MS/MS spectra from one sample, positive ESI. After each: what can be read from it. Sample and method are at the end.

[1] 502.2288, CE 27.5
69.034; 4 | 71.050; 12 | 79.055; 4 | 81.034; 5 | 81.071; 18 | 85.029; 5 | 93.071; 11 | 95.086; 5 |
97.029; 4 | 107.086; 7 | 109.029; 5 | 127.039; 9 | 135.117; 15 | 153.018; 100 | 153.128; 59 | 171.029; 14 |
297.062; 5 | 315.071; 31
Likely formula C23H32O11 ([M+NH4]+, ion C23H36NO11+). Class: Benzene and substituted derivatives. Estimated probability 0.97.
Structure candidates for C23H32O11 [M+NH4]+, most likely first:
  0.24 CC1(C)OC2(C)CCC1CC2OC1OC(COC(=O)c2cc(O)c(O)c(O)c2)C(O)C(O)C1O
  0.05 CC(C)(O)C1CC=C(COC2OC(COC(=O)c3cc(O)c(O)c(O)c3)C(O)C(O)C2O)CC1
  0.71 none of these
Peak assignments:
  315.071 C13H15O9+
  297.062 C13H13O8+
  171.029 C7H7O5+
  153.128 C10H17O+
  153.018 C7H5O4+
  135.117 C10H15+
  127.039 C6H7O3+
  109.029 C6H5O2+
  107.086 C8H11+
  95.086 C7H11+
  93.071 C7H9+
  85.029 C4H5O2+
  81.071 C6H9+
  81.034 C5H5O+
  79.055 C6H7+
  71.050 C4H7O+
  69.034 C4H5O+

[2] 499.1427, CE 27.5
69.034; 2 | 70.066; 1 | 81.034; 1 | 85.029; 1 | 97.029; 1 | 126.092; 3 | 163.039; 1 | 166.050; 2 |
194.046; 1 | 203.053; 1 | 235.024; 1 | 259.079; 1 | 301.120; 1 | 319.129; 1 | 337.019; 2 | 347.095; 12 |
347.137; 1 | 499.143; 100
Likely formula C20H28O13 ([M+Na]+, ion C20H28NaO13+). Estimated probability 0.98.
Peak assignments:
  499.143 C20H28NaO13+ precursor
  347.095 C12H20NaO10+
  259.079 C9H16NaO7+
  235.024 C11H7O6+
  203.053 C6H12NaO6+
  163.039 C9H7O3+
  97.029 C5H5O2+
  85.029 C4H5O2+
  81.034 C5H5O+
  69.034 C4H5O+

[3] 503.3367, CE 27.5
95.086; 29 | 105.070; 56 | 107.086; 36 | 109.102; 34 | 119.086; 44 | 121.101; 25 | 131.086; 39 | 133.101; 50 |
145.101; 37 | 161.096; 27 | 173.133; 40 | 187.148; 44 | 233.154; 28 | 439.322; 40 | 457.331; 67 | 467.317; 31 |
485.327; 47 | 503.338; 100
Level 3: related to the [M+H-H2O]+ ion of Asiatic Acid, CC1CCC2(C(=O)O)CCC3(C)C(=CCC4C5(C)CC(O)C(O)C(C)(CO)C5CCC43C)C2C1C, with +O2 (+31.9898 Da). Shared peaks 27, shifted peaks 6. That gives C30H47O6+. Most simply two more oxygens, position undetermined. The formula is firmer than the structure.
Peak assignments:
  503.338 C30H47O6+ precursor
  485.327 C30H45O5+ (H2O lost)
  467.317 C30H43O4+ (2 H2O lost)
  457.331 C29H45O4+ (CH2O2 lost)
  439.322 C29H43O3+ (CH2O2 + H2O lost)
  233.154 C15H21O2+
  187.148 C14H19+
  173.133 C13H17+
  145.101 C11H13+
  133.101 C10H13+
  131.086 C10H11+
  121.101 C9H13+
  119.086 C9H11+
  109.102 C8H13+
  107.086 C8H11+
  105.070 C8H9+
  95.086 C7H11+

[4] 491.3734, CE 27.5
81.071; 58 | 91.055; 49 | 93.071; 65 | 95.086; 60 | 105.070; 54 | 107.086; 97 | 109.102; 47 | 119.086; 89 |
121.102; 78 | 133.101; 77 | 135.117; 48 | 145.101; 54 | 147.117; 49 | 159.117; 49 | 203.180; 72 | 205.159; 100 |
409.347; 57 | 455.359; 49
The ion is C30H51O5+. Class: Prenol lipids. Estimated probability 1.00.
Peak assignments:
  409.347 C29H45O+ (CH6O4 lost)
  205.159 C14H21O+
  203.180 C15H23+
  159.117 C12H15+
  147.117 C11H15+
  145.101 C11H13+
  135.117 C10H15+
  133.101 C10H13+
  121.102 C9H13+
  119.086 C9H11+
  109.102 C8H13+
  107.086 C8H11+
  105.070 C8H9+
  95.086 C7H11+
  93.071 C7H9+
  91.055 C7H7+
  81.071 C6H9+

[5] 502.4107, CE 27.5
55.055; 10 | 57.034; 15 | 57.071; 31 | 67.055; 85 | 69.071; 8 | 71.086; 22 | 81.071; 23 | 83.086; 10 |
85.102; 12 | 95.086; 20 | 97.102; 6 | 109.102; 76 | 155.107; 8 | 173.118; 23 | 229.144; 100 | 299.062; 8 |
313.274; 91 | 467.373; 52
Tentative composition C28H56NO6+.
Peak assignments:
  467.373 C28H51O5+ (H2O + NH3 lost)
  313.274 C19H37O3+
  229.144 C12H21O4+
  173.118 C9H17O3+
  155.107 C9H15O2+
  109.102 C8H13+
  97.102 C7H13+
  95.086 C7H11+
  85.102 C6H13+
  83.086 C6H11+
  81.071 C6H9+
  71.086 C5H11+
  69.071 C5H9+
  67.055 C5H7+
  57.071 C4H9+
  57.034 C3H5O+
  55.055 C4H7+

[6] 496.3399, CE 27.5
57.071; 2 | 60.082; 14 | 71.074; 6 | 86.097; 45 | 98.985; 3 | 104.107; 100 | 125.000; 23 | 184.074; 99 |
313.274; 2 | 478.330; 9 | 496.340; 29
lysophosphatidylcholine; LPC 16:0; C24H50NO7P; [M+H]+.
Peak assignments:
  496.340 C24H51NO7P+ precursor
  478.330 C24H49NO6P+ (H2O lost)
  184.074 C5H15NO4P+
  125.000 C2H6O4P+
  104.107 C5H14NO+
  86.097 C5H12N+
  60.082 C3H10N+

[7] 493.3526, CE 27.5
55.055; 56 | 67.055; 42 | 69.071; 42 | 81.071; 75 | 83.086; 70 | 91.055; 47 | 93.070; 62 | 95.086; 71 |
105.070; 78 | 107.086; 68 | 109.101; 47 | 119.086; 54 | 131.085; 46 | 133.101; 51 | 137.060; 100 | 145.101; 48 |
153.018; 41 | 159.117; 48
The ion is C29H49O6+. Estimated probability 0.91.
Peak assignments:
  159.117 C12H15+
  153.018 C7H5O4+
  145.101 C11H13+
  137.060 C8H9O2+
  133.101 C10H13+
  131.085 C10H11+
  119.086 C9H11+
  109.101 C8H13+
  107.086 C8H11+
  105.070 C8H9+
  95.086 C7H11+
  93.070 C7H9+
  91.055 C7H7+
  83.086 C6H11+
  81.071 C6H9+
  69.071 C5H9+
  67.055 C5H7+
  55.055 C4H7+

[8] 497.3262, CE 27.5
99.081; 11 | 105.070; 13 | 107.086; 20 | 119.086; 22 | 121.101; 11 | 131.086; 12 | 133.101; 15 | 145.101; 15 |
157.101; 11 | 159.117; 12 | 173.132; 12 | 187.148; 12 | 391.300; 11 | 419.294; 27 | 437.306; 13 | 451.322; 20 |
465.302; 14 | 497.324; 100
The ion is C31H45O5+. Estimated probability 0.97.
Peak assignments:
  497.324 C31H45O5+ precursor
  465.302 C30H41O4+ (CH4O lost)
  451.322 C30H43O3+ (CH2O2 lost)
  437.306 C29H41O3+ (C2H4O2 lost)
  419.294 C29H39O2+ (C2H6O3 lost)
  391.300 C28H39O+
  187.148 C14H19+
  173.132 C13H17+
  159.117 C12H15+
  157.101 C12H13+
  145.101 C11H13+
  133.101 C10H13+
  131.086 C10H11+
  121.101 C9H13+
  119.086 C9H11+
  107.086 C8H11+
  105.070 C8H9+
  99.081 C6H11O+

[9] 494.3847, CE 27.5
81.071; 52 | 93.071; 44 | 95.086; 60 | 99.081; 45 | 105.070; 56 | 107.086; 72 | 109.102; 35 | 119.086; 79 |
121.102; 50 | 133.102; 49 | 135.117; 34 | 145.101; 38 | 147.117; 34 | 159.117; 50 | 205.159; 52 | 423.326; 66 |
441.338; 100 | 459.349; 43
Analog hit: alisol A 24-acetate | CC(=O)OC(C(O)CC(C)C1=C2CC(O)C3C4(C)CCC(=O)C(C)(C)C4CCC3(C)C2(C)CC1)C(C)(C)O | [M+NH4]+ | delta -56.0262 | -C3H4O. (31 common, 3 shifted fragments) So [M+NH4]+ of C29H48O5. The scaffold is a hypothesis.
Peak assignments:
  459.349 C29H47O4+ (H2O + NH3 lost)
  441.338 C29H45O3+ (2 H2O + NH3 lost)
  205.159 C14H21O+
  159.117 C12H15+
  147.117 C11H15+
  145.101 C11H13+
  135.117 C10H15+
  133.102 C10H13+
  121.102 C9H13+
  119.086 C9H11+
  109.102 C8H13+
  107.086 C8H11+
  105.070 C8H9+
  95.086 C7H11+
  93.071 C7H9+
  81.071 C6H9+

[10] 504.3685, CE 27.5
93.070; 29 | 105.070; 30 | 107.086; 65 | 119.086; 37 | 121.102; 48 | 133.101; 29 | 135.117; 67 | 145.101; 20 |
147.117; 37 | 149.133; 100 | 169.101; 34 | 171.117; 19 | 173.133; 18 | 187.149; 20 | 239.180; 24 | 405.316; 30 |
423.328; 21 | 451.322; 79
The ion is C30H50NO5+. Estimated probability 1.00.
Peak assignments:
  451.322 C30H43O3+ (2 H2O + NH3 lost)
  423.328 C29H43O2+ (CH7NO3 lost)
  405.316 C29H41O+ (CH9NO4 lost)
  239.180 C18H23+
  187.149 C14H19+
  173.133 C13H17+
  171.117 C13H15+
  169.101 C13H13+
  149.133 C11H17+
  147.117 C11H15+
  145.101 C11H13+
  135.117 C10H15+
  133.101 C10H13+
  121.102 C9H13+
  119.086 C9H11+
  107.086 C8H11+
  105.070 C8H9+
  93.070 C7H9+

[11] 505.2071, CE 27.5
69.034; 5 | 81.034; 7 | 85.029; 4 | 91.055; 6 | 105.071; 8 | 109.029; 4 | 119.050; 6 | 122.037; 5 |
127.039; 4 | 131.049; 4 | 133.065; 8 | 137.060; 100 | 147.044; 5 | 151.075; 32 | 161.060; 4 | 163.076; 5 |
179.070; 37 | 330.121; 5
The ion is C26H33O10+. Estimated probability 0.98.
Peak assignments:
  179.070 C10H11O3+
  163.076 C10H11O2+
  161.060 C10H9O2+
  151.075 C9H11O2+
  147.044 C9H7O2+
  137.060 C8H9O2+
  133.065 C9H9O+
  131.049 C9H7O+
  119.050 C8H7O+
  105.071 C8H9+
  91.055 C7H7+
  85.029 C4H5O2+
  81.034 C5H5O+
  69.034 C4H5O+

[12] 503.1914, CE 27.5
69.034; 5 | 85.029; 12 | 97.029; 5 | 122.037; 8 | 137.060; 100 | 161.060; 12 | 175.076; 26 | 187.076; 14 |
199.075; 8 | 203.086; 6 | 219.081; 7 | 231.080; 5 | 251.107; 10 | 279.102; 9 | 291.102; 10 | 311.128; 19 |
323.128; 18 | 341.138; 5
The ion is C26H31O10+. Estimated probability 1.00.
Peak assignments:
  341.138 C20H21O5+
  323.128 C20H19O4+
  311.128 C19H19O4+
  291.102 C19H15O3+
  279.102 C18H15O3+
  251.107 C17H15O2+
  219.081 C16H11O+
  203.086 C16H11+
  199.075 C13H11O2+
  187.076 C12H11O2+
  175.076 C11H11O2+
  161.060 C10H9O2+
  137.060 C8H9O2+
  97.029 C5H5O2+
  85.029 C4H5O2+
  69.034 C4H5O+

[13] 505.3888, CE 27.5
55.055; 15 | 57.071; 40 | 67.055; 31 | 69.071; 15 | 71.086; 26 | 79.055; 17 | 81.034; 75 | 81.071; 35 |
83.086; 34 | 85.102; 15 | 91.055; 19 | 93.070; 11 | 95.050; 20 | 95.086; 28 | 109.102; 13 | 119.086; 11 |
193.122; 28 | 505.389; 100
The ion is C31H53O5+. Estimated probability 0.97.
Peak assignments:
  505.389 C31H53O5+ precursor
  193.122 C12H17O2+
  119.086 C9H11+
  109.102 C8H13+
  95.086 C7H11+
  95.050 C6H7O+
  93.070 C7H9+
  91.055 C7H7+
  85.102 C6H13+
  83.086 C6H11+
  81.071 C6H9+
  81.034 C5H5O+
  79.055 C6H7+
  71.086 C5H11+
  69.071 C5H9+
  67.055 C5H7+
  57.071 C4H9+
  55.055 C4H7+

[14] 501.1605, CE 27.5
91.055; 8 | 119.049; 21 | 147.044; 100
The ion is C22H29O13+. Estimated probability 0.99.
Peak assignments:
  147.044 C9H7O2+
  119.049 C8H7O+
  91.055 C7H7+

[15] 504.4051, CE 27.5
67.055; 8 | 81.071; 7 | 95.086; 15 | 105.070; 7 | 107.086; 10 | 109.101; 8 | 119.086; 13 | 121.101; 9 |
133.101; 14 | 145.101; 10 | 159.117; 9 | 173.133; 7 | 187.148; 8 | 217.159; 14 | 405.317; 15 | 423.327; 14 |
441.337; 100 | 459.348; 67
Tentative composition C31H54NO4+. Estimated probability 0.84.
Peak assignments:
  459.348 C29H47O4+ (C2H7N lost)
  441.337 C29H45O3+ (C2H9NO lost)
  423.327 C29H43O2+ (C2H11NO2 lost)
  405.317 C29H41O+ (C2H13NO3 lost)
  217.159 C15H21O+
  187.148 C14H19+
  173.133 C13H17+
  159.117 C12H15+
  145.101 C11H13+
  133.101 C10H13+
  121.101 C9H13+
  119.086 C9H11+
  109.101 C8H13+
  107.086 C8H11+
  105.070 C8H9+
  95.086 C7H11+
  81.071 C6H9+
  67.055 C5H7+

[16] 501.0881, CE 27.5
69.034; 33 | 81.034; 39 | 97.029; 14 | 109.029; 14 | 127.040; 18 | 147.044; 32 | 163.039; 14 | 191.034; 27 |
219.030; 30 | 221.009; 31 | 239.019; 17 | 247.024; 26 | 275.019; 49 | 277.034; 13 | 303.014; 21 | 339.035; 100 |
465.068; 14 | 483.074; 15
The ion is C20H21O15+. Estimated probability 0.99.
Peak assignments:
  465.068 C20H17O13+ (2 H2O lost)
  339.035 C14H11O10+
  277.034 C13H9O7+
  275.019 C13H7O7+
  247.024 C12H7O6+
  239.019 C10H7O7+
  219.030 C11H7O5+
  191.034 C10H7O4+
  163.039 C9H7O3+
  147.044 C9H7O2+
  127.040 C6H7O3+
  109.029 C6H5O2+
  97.029 C5H5O2+
  81.034 C5H5O+
  69.034 C4H5O+

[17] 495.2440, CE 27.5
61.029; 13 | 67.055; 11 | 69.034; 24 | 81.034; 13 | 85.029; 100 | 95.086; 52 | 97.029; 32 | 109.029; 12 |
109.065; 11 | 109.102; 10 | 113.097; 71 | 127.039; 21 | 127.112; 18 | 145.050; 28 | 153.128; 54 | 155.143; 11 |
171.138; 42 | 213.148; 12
The ion is C22H39O12+. Estimated probability 0.97.
Peak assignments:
  213.148 C12H21O3+
  171.138 C10H19O2+
  155.143 C10H19O+
  153.128 C10H17O+
  145.050 C6H9O4+
  127.112 C8H15O+
  127.039 C6H7O3+
  113.097 C7H13O+
  109.102 C8H13+
  109.065 C7H9O+
  109.029 C6H5O2+
  97.029 C5H5O2+
  95.086 C7H11+
  85.029 C4H5O2+
  81.034 C5H5O+
  69.034 C4H5O+
  67.055 C5H7+
  61.029 C2H5O2+

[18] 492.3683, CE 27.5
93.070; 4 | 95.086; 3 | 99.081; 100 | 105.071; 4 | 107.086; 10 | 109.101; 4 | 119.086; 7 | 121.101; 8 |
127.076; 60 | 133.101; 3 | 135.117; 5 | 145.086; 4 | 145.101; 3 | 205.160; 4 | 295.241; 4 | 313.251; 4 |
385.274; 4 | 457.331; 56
Likely formula C29H46O5 ([M+NH4]+, ion C29H50NO5+). Estimated probability 0.97.
Peak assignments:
  457.331 C29H45O4+ (H2O + NH3 lost)
  205.160 C14H21O+
  145.086 C7H13O3+
  135.117 C10H15+
  127.076 C7H11O2+
  121.101 C9H13+
  119.086 C9H11+
  109.101 C8H13+
  107.086 C8H11+
  99.081 C6H11O+

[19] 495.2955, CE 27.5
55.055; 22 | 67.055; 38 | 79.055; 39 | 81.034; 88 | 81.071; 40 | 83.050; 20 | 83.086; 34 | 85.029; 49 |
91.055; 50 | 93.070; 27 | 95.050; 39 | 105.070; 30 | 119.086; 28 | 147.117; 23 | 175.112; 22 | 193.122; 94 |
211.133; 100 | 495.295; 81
Tentative composition C27H43O8+. Estimated probability 0.83.
Peak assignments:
  495.295 C27H43O8+ precursor
  211.133 C12H19O3+
  193.122 C12H17O2+
  175.112 C12H15O+
  147.117 C11H15+
  119.086 C9H11+
  105.070 C8H9+
  95.050 C6H7O+
  93.070 C7H9+
  91.055 C7H7+
  85.029 C4H5O2+
  83.086 C6H11+
  83.050 C5H7O+
  81.071 C6H9+
  81.034 C5H5O+
  79.055 C6H7+
  67.055 C5H7+
  55.055 C4H7+

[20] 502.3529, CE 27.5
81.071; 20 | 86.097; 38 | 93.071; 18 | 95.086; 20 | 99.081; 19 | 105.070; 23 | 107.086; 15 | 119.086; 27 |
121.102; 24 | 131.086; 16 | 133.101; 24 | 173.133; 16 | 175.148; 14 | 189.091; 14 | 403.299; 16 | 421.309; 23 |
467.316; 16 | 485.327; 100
The ion is C30H48NO5+. Estimated probability 1.00.
Peak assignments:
  485.327 C30H45O5+ (NH3 lost)
  467.316 C30H43O4+ (H2O + NH3 lost)
  189.091 C12H13O2+
  175.148 C13H19+
  173.133 C13H17+
  133.101 C10H13+
  131.086 C10H11+
  121.102 C9H13+
  119.086 C9H11+
  107.086 C8H11+
  105.070 C8H9+
  99.081 C6H11O+
  95.086 C7H11+
  93.071 C7H9+
  81.071 C6H9+

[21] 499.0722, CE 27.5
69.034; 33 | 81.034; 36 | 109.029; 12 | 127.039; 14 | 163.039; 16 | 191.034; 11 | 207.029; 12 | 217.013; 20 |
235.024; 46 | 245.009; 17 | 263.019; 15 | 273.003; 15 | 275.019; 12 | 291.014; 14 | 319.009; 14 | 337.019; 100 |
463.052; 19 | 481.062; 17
Likely formula C20H18O15 ([M+H]+, ion C20H19O15+). Class: Tannins. Estimated probability 0.92.
Structure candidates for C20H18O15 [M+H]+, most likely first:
  0.05 O=C1OC2C(COC(=O)c3cc(O)c(O)c4c3C3C1=CC(=O)C(O)(O4)C3(O)O)OC(O)C(O)C2O (in silico)
  0.04 O=C1OCC2OC(O)C(O)C(O)C2OC(=O)c2cc(O)c(O)c3c2C2C1=CC(=O)C(O)(O3)C2(O)O (in silico)
  0.03 O=C1OC2C(O)C(O)OC(COC(=O)c3cc(O)c(O)c4c3C3C1=CC(=O)C(O)(O4)C3(O)O)C2O (in silico)
  0.88 none of these
Peak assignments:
  481.062 C20H17O14+ (H2O lost)
  463.052 C20H15O13+ (2 H2O lost)
  337.019 C14H9O10+
  291.014 C13H7O8+
  275.019 C13H7O7+
  263.019 C12H7O7+
  235.024 C11H7O6+
  207.029 C10H7O5+
  191.034 C10H7O4+
  163.039 C9H7O3+
  127.039 C6H7O3+
  109.029 C6H5O2+
  81.034 C5H5O+
  69.034 C4H5O+

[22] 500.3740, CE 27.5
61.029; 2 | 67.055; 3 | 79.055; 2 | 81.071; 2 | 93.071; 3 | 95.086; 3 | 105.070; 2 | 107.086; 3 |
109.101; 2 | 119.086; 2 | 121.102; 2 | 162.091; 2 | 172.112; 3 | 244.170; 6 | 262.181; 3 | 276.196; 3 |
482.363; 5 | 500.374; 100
Tentative composition C31H50NO4+. Estimated probability 0.87.
Peak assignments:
  500.374 C31H50NO4+ precursor
  482.363 C31H48NO3+ (H2O lost)
  276.196 C17H26NO2+
  262.181 C16H24NO2+
  244.170 C16H22NO+
  172.112 C12H14N+
  162.091 C10H12NO+
  121.102 C9H13+
  119.086 C9H11+
  109.101 C8H13+
  107.086 C8H11+
  105.070 C8H9+
  95.086 C7H11+
  93.071 C7H9+
  81.071 C6H9+
  79.055 C6H7+
  67.055 C5H7+
  61.029 C2H5O2+

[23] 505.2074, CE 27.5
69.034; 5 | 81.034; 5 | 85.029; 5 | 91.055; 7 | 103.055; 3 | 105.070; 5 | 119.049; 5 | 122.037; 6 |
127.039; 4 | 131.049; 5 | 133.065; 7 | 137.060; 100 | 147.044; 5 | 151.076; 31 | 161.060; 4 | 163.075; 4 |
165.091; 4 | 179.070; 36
The ion is C26H33O10+. Estimated probability 0.98.
Peak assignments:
  179.070 C10H11O3+
  165.091 C10H13O2+
  161.060 C10H9O2+
  151.076 C9H11O2+
  147.044 C9H7O2+
  137.060 C8H9O2+
  133.065 C9H9O+
  131.049 C9H7O+
  127.039 C6H7O3+
  119.049 C8H7O+
  105.070 C8H9+
  91.055 C7H7+
  85.029 C4H5O2+
  81.034 C5H5O+
  69.034 C4H5O+

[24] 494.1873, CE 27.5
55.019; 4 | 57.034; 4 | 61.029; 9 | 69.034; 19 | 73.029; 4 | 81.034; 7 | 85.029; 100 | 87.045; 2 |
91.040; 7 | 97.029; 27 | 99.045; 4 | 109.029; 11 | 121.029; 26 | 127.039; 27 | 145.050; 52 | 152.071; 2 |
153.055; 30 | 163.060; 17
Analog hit: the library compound | C=CCc1ccc(OC2OC(COC3OC(CO)C(O)C(O)C3O)C(O)C(O)C2O)c(O)c1 | [M+NH4]+ | delta +1.9793 | +O -CH2. 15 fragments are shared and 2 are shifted. Formula C20H28O13, [M+NH4]+. The scaffold is a hypothesis. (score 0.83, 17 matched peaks).
Peak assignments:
  163.060 C6H11O5+
  153.055 C8H9O3+
  145.050 C6H9O4+
  127.039 C6H7O3+
  109.029 C6H5O2+
  99.045 C5H7O2+
  97.029 C5H5O2+
  91.040 C3H7O3+
  87.045 C4H7O2+
  85.029 C4H5O2+
  81.034 C5H5O+
  73.029 C3H5O2+
  69.034 C4H5O+
  61.029 C2H5O2+
  57.034 C3H5O+
  55.019 C3H3O+

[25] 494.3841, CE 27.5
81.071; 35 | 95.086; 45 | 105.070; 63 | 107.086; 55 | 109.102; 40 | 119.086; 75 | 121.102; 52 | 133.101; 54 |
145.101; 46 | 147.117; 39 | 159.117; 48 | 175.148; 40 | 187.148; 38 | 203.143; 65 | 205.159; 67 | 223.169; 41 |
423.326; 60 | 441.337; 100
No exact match. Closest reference: alisol A 24-acetate, CC(=O)OC(C(O)CC(C)C1=C2CC(O)C3C4(C)CCC(=O)C(C)(C)C4CCC3(C)C2(C)CC1)C(C)(C)O ([M+NH4]+ 550.4102), shifted by -56.0262 (-C3H4O). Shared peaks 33, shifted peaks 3. So [M+NH4]+ of C29H48O5. The formula is firmer than the structure.
Peak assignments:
  441.337 C29H45O3+ (2 H2O + NH3 lost)
  205.159 C14H21O+
  187.148 C14H19+
  175.148 C13H19+
  159.117 C12H15+
  147.117 C11H15+
  145.101 C11H13+
  133.101 C10H13+
  121.102 C9H13+
  119.086 C9H11+
  109.102 C8H13+
  107.086 C8H11+
  105.070 C8H9+
  95.086 C7H11+
  81.071 C6H9+

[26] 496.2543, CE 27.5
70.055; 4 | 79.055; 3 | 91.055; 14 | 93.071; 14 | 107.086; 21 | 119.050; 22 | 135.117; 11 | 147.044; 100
Likely formula C25H34O9 ([M+NH4]+, ion C25H38NO9+). Estimated probability 0.99.
Peak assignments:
  147.044 C9H7O2+
  135.117 C10H15+
  119.050 C8H7O+
  107.086 C8H11+
  93.071 C7H9+
  91.055 C7H7+

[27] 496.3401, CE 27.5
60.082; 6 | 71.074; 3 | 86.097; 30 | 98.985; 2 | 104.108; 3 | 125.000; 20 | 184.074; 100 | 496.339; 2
Lipid: LPC 16:0 (C24H50NO7P, [M+H]+).
Peak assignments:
  496.339 C24H51NO7P+ precursor
  184.074 C5H15NO4P+
  125.000 C2H6O4P+
  86.097 C5H12N+
  60.082 C3H10N+

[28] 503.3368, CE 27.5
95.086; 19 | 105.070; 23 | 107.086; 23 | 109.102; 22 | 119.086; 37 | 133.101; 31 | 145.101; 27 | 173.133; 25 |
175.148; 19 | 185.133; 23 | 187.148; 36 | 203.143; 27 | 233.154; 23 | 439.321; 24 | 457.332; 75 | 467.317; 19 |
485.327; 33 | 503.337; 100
Level 3: related to the [M+H-H2O]+ ion of Asiatic Acid, CC1CCC2(C(=O)O)CCC3(C)C(=CCC4C5(C)CC(O)C(O)C(C)(CO)C5CCC43C)C2C1C, with +O2 (+31.9898 Da). (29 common, 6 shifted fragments) That gives C30H47O6+. Suggests two more oxygens. The formula is firmer than the structure.
Peak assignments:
  503.337 C30H47O6+ precursor
  485.327 C30H45O5+ (H2O lost)
  467.317 C30H43O4+ (2 H2O lost)
  457.332 C29H45O4+ (CH2O2 lost)
  439.321 C29H43O3+ (CH2O2 + H2O lost)
  233.154 C15H21O2+
  187.148 C14H19+
  175.148 C13H19+
  173.133 C13H17+
  145.101 C11H13+
  133.101 C10H13+
  119.086 C9H11+
  109.102 C8H13+
  107.086 C8H11+
  105.070 C8H9+
  95.086 C7H11+

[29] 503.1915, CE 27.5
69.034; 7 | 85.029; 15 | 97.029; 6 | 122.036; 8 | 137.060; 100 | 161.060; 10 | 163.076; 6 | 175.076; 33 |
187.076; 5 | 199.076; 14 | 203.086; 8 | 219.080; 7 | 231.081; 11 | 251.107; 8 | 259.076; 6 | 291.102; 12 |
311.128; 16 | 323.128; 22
The ion is C26H31O10+. Class: 2-arylbenzofuran flavonoids. Estimated probability 1.00.
Peak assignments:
  323.128 C20H19O4+
  311.128 C19H19O4+
  291.102 C19H15O3+
  259.076 C18H11O2+
  251.107 C17H15O2+
  231.081 C17H11O+
  219.080 C16H11O+
  203.086 C16H11+
  199.076 C13H11O2+
  187.076 C12H11O2+
  175.076 C11H11O2+
  163.076 C10H11O2+
  161.060 C10H9O2+
  137.060 C8H9O2+
  97.029 C5H5O2+
  85.029 C4H5O2+
  69.034 C4H5O+

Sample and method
Species named by the depositors: Rosa multiflora
Instrument: Q Exactive
Title: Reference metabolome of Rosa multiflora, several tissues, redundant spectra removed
